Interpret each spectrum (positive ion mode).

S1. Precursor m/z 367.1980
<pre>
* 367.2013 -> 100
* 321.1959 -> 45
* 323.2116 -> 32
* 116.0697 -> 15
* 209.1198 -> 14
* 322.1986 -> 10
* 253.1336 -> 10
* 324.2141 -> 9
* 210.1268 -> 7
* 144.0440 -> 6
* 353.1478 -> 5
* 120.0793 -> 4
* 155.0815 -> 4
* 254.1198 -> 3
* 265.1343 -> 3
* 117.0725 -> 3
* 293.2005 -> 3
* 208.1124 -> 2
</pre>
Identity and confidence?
C22H27N2O3+; most likely C22H26N2O3 as [M+H]+. No structure assigned. Observed at 333 s.

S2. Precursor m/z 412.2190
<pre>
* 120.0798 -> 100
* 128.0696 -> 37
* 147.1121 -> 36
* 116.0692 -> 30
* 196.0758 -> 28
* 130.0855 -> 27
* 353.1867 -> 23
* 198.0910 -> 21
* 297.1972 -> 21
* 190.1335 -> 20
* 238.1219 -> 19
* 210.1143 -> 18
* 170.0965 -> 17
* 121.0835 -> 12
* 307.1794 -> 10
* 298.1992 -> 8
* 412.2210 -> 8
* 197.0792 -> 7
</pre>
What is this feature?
C23H30N3O4+; most likely C23H29N3O4 as [M+H]+. No structure assigned. Likely class: Carboxylic acids and derivatives. Observed at 354 s.

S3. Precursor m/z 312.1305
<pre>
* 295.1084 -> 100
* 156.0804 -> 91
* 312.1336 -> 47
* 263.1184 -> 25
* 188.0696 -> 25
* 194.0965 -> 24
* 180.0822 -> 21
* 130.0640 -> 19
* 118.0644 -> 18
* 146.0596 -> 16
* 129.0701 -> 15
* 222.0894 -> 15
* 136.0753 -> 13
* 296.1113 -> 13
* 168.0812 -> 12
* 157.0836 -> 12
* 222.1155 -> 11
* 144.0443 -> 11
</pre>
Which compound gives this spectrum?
Ion formula C17H18N3O3+; adduct and structure open. Observed at 372 s.

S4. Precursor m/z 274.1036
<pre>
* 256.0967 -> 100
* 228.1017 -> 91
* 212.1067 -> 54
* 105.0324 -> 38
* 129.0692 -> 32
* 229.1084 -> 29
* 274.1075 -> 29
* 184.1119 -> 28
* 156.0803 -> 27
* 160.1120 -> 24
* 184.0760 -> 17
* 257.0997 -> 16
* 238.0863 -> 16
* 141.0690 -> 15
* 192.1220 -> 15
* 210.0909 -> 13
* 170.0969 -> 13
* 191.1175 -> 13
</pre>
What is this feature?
Formula C15H15NO4 ([M+H]+), rings plus double bonds: 9. No structure assigned. Observed at 372 s.

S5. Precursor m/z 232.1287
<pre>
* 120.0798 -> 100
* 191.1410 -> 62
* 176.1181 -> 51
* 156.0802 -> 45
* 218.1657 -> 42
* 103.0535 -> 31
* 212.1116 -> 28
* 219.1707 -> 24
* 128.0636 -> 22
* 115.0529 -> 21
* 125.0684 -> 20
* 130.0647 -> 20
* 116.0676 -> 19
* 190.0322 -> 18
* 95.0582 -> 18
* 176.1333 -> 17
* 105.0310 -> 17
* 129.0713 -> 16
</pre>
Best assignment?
No annotation. Observed at 373 s.

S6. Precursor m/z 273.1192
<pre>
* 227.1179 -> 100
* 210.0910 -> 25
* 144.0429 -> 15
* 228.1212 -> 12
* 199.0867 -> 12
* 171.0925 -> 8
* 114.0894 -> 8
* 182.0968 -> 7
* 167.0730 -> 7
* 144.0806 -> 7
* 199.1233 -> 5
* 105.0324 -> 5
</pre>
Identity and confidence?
C15H17N2O3+; most likely C15H16N2O3 as [M+H]+. No structure assigned. Observed at 387 s.

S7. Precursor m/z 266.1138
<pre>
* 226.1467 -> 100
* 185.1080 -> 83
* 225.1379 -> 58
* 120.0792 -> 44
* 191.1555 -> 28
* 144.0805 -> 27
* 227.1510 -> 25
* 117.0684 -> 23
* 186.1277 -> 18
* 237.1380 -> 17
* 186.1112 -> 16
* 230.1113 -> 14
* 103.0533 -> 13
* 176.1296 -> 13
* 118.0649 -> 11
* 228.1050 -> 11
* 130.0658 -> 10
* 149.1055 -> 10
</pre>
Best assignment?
Unknown. Observed at 396 s.

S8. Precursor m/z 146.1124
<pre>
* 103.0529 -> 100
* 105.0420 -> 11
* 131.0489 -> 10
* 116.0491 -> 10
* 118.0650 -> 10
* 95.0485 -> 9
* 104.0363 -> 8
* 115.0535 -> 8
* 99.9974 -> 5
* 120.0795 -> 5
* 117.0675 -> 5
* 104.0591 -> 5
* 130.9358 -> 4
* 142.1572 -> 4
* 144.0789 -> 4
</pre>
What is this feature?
No annotation. Observed at 398 s.

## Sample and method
Sample origin: Photorhabdus or Xenorhabdus
Acquired on: impact
Preparation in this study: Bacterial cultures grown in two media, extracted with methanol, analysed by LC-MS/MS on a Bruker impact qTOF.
Sample: material: bacterial culture extract; extract: methanol; method: Bruker impact qTOF LC-MS/MS
Study: PhotoXeno Thai screen
Tags: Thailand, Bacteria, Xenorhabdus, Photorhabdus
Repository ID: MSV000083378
